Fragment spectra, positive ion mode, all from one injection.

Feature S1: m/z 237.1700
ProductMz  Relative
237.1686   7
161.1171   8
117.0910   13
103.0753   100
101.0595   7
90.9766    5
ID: Ion C11H25O5+, likely [M+H]+ of C11H24O5; structure open. Likely class: Organooxygen compounds. Estimated probability 0.97. RT = 145 s.
Possible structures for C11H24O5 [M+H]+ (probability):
- CC(O)COC(C)COC(C)COCCO, p=29%
- CC(CO)OCC(C)OCC(C)OCCO (in silico), p=6%
- not listed, p=65%
Peaks:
- 237.1686 C11H25O5+ precursor
- 161.1171 C8H17O3+ loss of C3H8O2
- 117.0910 C6H13O2+
- 103.0753 C5H11O2+
- 101.0595 C5H9O2+

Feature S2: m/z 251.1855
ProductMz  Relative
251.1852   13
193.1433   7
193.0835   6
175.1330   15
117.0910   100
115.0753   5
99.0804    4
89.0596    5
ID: Ion C12H27O5+, likely [M+H]+ of C12H26O5; structure open. Likely class: Organooxygen compounds. Estimated probability 0.99. RT = 154 s.
Possible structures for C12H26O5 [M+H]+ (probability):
- CC(O)COCC(C)OC(C)COCC(C)O, p=29%
- Tetrapropylene glycol, CC(O)COC(C)COC(C)COC(C)CO, p=18%
- CC(O)COC(C)COCC(C)OCC(C)O, p=17%
- 1-[2-[2-(2-hydroxypropoxy)propoxy]propoxy]propan-2-ol, CC(O)COCC(C)OCC(C)OCC(C)O, p=9%
- 3-[3-[3-(3-hydroxypropoxy)propoxy]propoxy]propan-1-ol, OCCCOCCCOCCCOCCCO, p=9%
- not listed, p=18%
Peaks:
- 251.1852 C12H27O5+ precursor
- 193.1433 C9H21O4+ loss of C3H6O
- 175.1330 C9H19O3+ loss of C3H8O2
- 117.0910 C6H13O2+
- 115.0753 C6H11O2+
- 99.0804 C6H11O+
- 89.0596 C4H9O2+

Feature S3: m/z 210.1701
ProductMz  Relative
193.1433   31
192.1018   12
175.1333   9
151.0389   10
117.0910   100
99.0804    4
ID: Ion C9H24NO4+, likely [M+NH4]+ of C9H20O4; structure open. Likely class: Organooxygen compounds. Estimated probability 0.98. RT = 122 s.
Possible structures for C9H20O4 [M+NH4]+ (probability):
- 1-[2-(2-hydroxypropoxy)propoxy]propan-2-ol, CC(O)COCC(C)OCC(C)O, p=12%
- 3-[3-(3-hydroxypropoxy)propoxy]propan-1-ol, OCCCOCCCOCCCO, p=8%
- not listed, p=80%
Peaks:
- 193.1433 C9H21O4+ loss of NH3
- 175.1333 C9H19O3+ loss of H2O + NH3
- 117.0910 C6H13O2+ loss of C3H11NO2
- 99.0804 C6H11O+

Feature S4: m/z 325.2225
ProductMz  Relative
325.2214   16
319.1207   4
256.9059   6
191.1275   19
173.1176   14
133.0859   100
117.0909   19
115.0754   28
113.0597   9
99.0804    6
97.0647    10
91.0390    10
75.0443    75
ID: Ion C15H33O7+, likely [M+H]+ of C15H32O7; structure open. Estimated probability 0.96. RT = 154 s.
Possible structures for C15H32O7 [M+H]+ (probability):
- CC(O)COCC(COCC(C)OCC(C)O)OCC(C)O, p=12%
- CC(O)COC(C)COCC(O)COC(C)COC(C)CO, p=5%
- not listed, p=83%
Peaks:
- 325.2214 C15H33O7+ precursor
- 191.1275 C9H19O4+
- 173.1176 C9H17O3+
- 133.0859 C6H13O3+
- 117.0909 C6H13O2+
- 115.0754 C6H11O2+
- 113.0597 C6H9O2+
- 99.0804 C6H11O+
- 97.0647 C6H9O+
- 91.0390 C3H7O3+
- 75.0443 C3H7O2+

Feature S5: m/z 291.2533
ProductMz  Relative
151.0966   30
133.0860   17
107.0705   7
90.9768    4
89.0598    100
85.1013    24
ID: Ion formula C16H35O4+; adduct and structure open. Likely class: Organooxygen compounds. Estimated probability 1.00. RT = 298 s.
Peaks:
- 151.0966 C6H15O4+
- 107.0705 C4H11O3+
- 85.1013 C6H13+

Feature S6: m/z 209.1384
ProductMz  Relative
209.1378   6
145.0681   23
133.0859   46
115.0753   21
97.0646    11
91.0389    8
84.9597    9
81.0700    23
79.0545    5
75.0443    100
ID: Ion C9H21O5+, likely [M+H]+ of C9H20O5; structure open. Likely class: Glycerolipids. Estimated probability 0.98. RT = 47 s.
Possible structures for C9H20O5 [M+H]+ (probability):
- 3-[2-(2-hydroxypropoxy)propoxy]propane-1,2-diol, CC(O)COC(C)COCC(O)CO, p=34%
- 2,3-bis(2-hydroxypropoxy)propan-1-ol, CC(O)COCC(CO)OCC(C)O, p=5%
- CC(O)COCC(C)OCC(O)CO (in silico), p=3%
- 1,3-bis(2-hydroxypropoxy)propan-2-ol, CC(O)COCC(O)COCC(C)O, p=3%
- not listed, p=55%
Peaks:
- 209.1378 C9H21O5+ precursor
- 133.0859 C6H13O3+ loss of C3H8O2
- 115.0753 C6H11O2+ loss of C3H10O3
- 97.0646 C6H9O+
- 91.0389 C3H7O3+
- 81.0700 C6H9+
- 79.0545 C6H7+
- 75.0443 C3H7O2+

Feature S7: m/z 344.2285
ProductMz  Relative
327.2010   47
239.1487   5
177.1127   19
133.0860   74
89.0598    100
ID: C14H30O8, seen as [M+NH4]+; assigned to heptaethylene glycol, OCCOCCOCCOCCOCCOCCOCCO. Likely class: Organooxygen compounds. Estimated probability 0.96. RT = 127 s.
Possible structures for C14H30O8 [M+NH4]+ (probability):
- heptaethylene glycol, OCCOCCOCCOCCOCCOCCOCCO, p=96%
- not listed, p=4%
Peaks:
- 327.2010 C14H31O8+ loss of NH3
- 239.1487 C10H23O6+
- 177.1127 C8H17O4+
- 133.0860 C6H13O3+
- 89.0598 C4H9O2+

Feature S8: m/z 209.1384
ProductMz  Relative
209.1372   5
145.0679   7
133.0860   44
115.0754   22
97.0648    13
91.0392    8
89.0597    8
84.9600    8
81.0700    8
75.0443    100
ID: Ion C9H21O5+, likely [M+H]+ of C9H20O5; structure open. Likely class: Glycerolipids. Estimated probability 0.98. RT = 52 s.
Possible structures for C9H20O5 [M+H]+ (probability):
- 3-[2-(2-hydroxypropoxy)propoxy]propane-1,2-diol, CC(O)COC(C)COCC(O)CO, p=34%
- 2,3-bis(2-hydroxypropoxy)propan-1-ol, CC(O)COCC(CO)OCC(C)O, p=5%
- CC(O)COCC(C)OCC(O)CO (in silico), p=3%
- 1,3-bis(2-hydroxypropoxy)propan-2-ol, CC(O)COCC(O)COCC(C)O, p=3%
- not listed, p=55%
Peaks:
- 209.1372 C9H21O5+ precursor
- 133.0860 C6H13O3+ loss of C3H8O2
- 115.0754 C6H11O2+ loss of C3H10O3
- 97.0648 C6H9O+
- 91.0392 C3H7O3+
- 89.0597 C4H9O2+
- 81.0700 C6H9+
- 75.0443 C3H7O2+

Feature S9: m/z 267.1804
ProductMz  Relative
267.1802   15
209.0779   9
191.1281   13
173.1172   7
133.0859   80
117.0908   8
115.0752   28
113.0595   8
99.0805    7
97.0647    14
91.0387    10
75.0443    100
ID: Ion C12H27O6+, likely [M+H]+ of C12H26O6; structure open. Estimated probability 0.99. RT = 129 s.
Possible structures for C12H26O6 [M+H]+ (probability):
- 1-[2,3-bis(2-hydroxypropoxy)propoxy]propan-2-ol, CC(O)COCC(COCC(C)O)OCC(C)O, p=17%
- CC(O)COCC(O)COCC(C)OCC(C)O (in silico), p=7%
- 3-[2,3-bis(3-hydroxypropoxy)propoxy]propan-1-ol, OCCCOCC(COCCCO)OCCCO, p=4%
- 2-[2,3-bis(2-hydroxypropoxy)propoxy]propan-1-ol, CC(O)COCC(COC(C)CO)OCC(C)O, p=4%
- not listed, p=68%
Peaks:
- 267.1802 C12H27O6+ precursor
- 191.1281 C9H19O4+ loss of C3H8O2
- 173.1172 C9H17O3+ loss of C3H10O3
- 133.0859 C6H13O3+
- 117.0908 C6H13O2+
- 115.0752 C6H11O2+
- 113.0595 C6H9O2+
- 99.0805 C6H11O+
- 97.0647 C6H9O+
- 91.0387 C3H7O3+
- 75.0443 C3H7O2+

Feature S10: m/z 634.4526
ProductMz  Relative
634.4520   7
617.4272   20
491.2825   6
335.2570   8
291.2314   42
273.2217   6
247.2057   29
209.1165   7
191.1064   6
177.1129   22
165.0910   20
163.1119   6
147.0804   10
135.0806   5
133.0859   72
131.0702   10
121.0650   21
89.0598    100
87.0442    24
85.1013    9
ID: C33H60O10, seen as [M+NH4]+. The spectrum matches Nonoxynol-9, CCCCCCCCCc1ccc(OCCOCCOCCOCCOCCOCCOCCOCCOCCO)cc1 (MSI level 2). Class: Benzenoids > Phenol ethers. RT = 323 s.
Peaks:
- 634.4520 C33H64NO10+ precursor
- 617.4272 C33H61O10+ loss of NH3
- 491.2825 C24H43O10+
- 335.2570 C21H35O3+
- 291.2314 C19H31O2+
- 273.2217 C19H29O+
- 247.2057 C17H27O+
- 209.1165 C12H17O3+
- 191.1064 C12H15O2+
- 177.1129 C8H17O4+
- 165.0910 C10H13O2+
- 163.1119 C11H15O+
- 147.0804 C10H11O+
- 135.0806 C9H11O+
- 133.0859 C6H13O3+
- 131.0702 C6H11O3+
- 121.0650 C8H9O+
- 89.0598 C4H9O2+
- 87.0442 C4H7O2+
- 85.1013 C6H13+

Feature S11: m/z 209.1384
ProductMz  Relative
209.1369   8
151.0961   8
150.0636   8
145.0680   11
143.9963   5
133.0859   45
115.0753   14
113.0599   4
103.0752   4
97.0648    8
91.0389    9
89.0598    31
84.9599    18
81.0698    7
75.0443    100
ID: Ion C9H21O5+, likely [M+H]+ of C9H20O5; structure open. Likely class: Glycerolipids. Estimated probability 0.98. RT = 58 s.
Possible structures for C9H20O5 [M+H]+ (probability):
- 3-[2-(2-hydroxypropoxy)propoxy]propane-1,2-diol, CC(O)COC(C)COCC(O)CO, p=34%
- 2,3-bis(2-hydroxypropoxy)propan-1-ol, CC(O)COCC(CO)OCC(C)O, p=5%
- CC(O)COCC(C)OCC(O)CO (in silico), p=3%
- 1,3-bis(2-hydroxypropoxy)propan-2-ol, CC(O)COCC(O)COCC(C)O, p=3%
- not listed, p=55%
Peaks:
- 209.1369 C9H21O5+ precursor
- 151.0961 C6H15O4+ loss of C3H6O
- 133.0859 C6H13O3+ loss of C3H8O2
- 115.0753 C6H11O2+ loss of C3H10O3
- 113.0599 C6H9O2+ loss of C3H12O3
- 103.0752 C5H11O2+
- 97.0648 C6H9O+
- 91.0389 C3H7O3+
- 89.0598 C4H9O2+
- 81.0698 C6H9+
- 75.0443 C3H7O2+

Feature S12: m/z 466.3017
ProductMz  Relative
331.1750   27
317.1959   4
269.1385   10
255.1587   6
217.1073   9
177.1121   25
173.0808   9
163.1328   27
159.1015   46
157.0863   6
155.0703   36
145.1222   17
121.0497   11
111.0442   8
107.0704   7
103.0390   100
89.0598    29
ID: Ion C22H44NO9+, likely [M+NH4]+ of C22H40O9; structure open. Estimated probability 0.93. RT = 300 s.
Peaks:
- 317.1959 C16H29O6+
- 255.1587 C14H23O4+
- 217.1073 C10H17O5+
- 177.1121 C8H17O4+
- 173.0808 C8H13O4+
- 163.1328 C8H19O3+
- 159.1015 C8H15O3+
- 157.0863 C8H13O3+
- 155.0703 C8H11O3+
- 145.1222 C8H17O2+
- 121.0497 C4H9O4+
- 111.0442 C6H7O2+
- 107.0704 C4H11O3+
- 103.0390 C4H7O3+
- 89.0598 C4H9O2+

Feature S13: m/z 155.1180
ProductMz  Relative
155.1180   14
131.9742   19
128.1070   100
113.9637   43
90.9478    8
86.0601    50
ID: Ion C8H15N2O+, likely [M+H]+ of C8H14N2O; structure open. Estimated probability 0.90. RT = 113 s.
Possible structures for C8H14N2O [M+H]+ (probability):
- 4-propan-2-ylmorpholine-3-carbonitrile, CC(C)N1CCOCC1C#N, p=14%
- 2-methyl-2-morpholin-4-ylpropanenitrile, CC(C)(C#N)N1CCOCC1, p=3%
- not listed, p=83%
Peaks:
- 155.1180 C8H15N2O+ precursor
- 128.1070 C7H14NO+ loss of HCN
- 86.0601 C4H8NO+ loss of C4H7N

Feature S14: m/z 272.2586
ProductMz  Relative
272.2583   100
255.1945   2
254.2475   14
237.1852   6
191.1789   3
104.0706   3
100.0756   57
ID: Ion C16H34NO2+, likely [M+H]+ of C16H33NO2; structure open. Estimated probability 0.87. RT = 255 s.
Peaks:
- 272.2583 C16H34NO2+ precursor
- 254.2475 C16H32NO+ loss of H2O
- 191.1789 C14H23+ loss of C2H11NO2
- 104.0706 C4H10NO2+
- 100.0756 C5H10NO+

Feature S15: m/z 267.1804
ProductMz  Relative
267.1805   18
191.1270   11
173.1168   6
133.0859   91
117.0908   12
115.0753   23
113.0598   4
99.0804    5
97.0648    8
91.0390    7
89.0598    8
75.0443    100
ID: Ion C12H27O6+, likely [M+H]+ of C12H26O6; structure open. Estimated probability 0.99. RT = 139 s.
Possible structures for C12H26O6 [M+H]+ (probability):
- 1-[2,3-bis(2-hydroxypropoxy)propoxy]propan-2-ol, CC(O)COCC(COCC(C)O)OCC(C)O, p=17%
- CC(O)COCC(O)COCC(C)OCC(C)O (in silico), p=7%
- 3-[2,3-bis(3-hydroxypropoxy)propoxy]propan-1-ol, OCCCOCC(COCCCO)OCCCO, p=4%
- 2-[2,3-bis(2-hydroxypropoxy)propoxy]propan-1-ol, CC(O)COCC(COC(C)CO)OCC(C)O, p=4%
- not listed, p=68%
Peaks:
- 267.1805 C12H27O6+ precursor
- 191.1270 C9H19O4+ loss of C3H8O2
- 173.1168 C9H17O3+ loss of C3H10O3
- 133.0859 C6H13O3+
- 117.0908 C6H13O2+
- 115.0753 C6H11O2+
- 113.0598 C6H9O2+
- 99.0804 C6H11O+
- 97.0648 C6H9O+
- 91.0390 C3H7O3+
- 89.0598 C4H9O2+
- 75.0443 C3H7O2+

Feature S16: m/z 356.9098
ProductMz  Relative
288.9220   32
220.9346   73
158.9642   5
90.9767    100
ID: Unknown. RT = 240 s

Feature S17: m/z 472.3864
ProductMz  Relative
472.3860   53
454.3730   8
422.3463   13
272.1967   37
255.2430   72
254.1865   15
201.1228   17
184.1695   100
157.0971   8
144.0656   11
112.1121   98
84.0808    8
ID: Ion C24H50N5O4+, likely [M+H]+ of C24H49N5O4; structure open. Estimated probability 0.96. RT = 161 s.
Peaks:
- 472.3860 C24H50N5O4+ precursor
- 454.3730 C24H48N5O3+ loss of H2O
- 272.1967 C13H26N3O3+
- 255.2430 C15H31N2O+
- 254.1865 C13H24N3O2+
- 201.1228 C9H17N2O3+
- 184.1695 C11H22NO+
- 157.0971 C7H13N2O2+
- 144.0656 C6H10NO3+
- 112.1121 C7H14N+
- 84.0808 C5H10N+

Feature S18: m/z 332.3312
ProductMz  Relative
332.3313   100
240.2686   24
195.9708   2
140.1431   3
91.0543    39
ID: [M]+ of C23H42N: Benzyl-dimethyl-tetradecylammonium, CCCCCCCCCCCCCC[N+](C)(C)Cc1ccccc1, or an isomer much like it. Likely class: Benzene and substituted derivatives. Estimated probability 0.99. RT = 329 s.
Possible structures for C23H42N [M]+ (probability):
- Benzyl-dimethyl-tetradecylammonium, CCCCCCCCCCCCCC[N+](C)(C)Cc1ccccc1, p=99%
- not listed, p=1%
Peaks:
- 332.3313 C23H42N+ precursor
- 240.2686 C16H34N+ loss of C7H8
- 140.1431 C9H18N+
- 91.0543 C7H7+

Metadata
Organism or sample type: Tunicata
Mass spectrometer: 6545 Q-TOF LC/MS
Preparation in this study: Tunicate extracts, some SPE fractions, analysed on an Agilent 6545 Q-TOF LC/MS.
Material: tunicate
Method: Agilent 6545 Q-TOF LC/MS
Data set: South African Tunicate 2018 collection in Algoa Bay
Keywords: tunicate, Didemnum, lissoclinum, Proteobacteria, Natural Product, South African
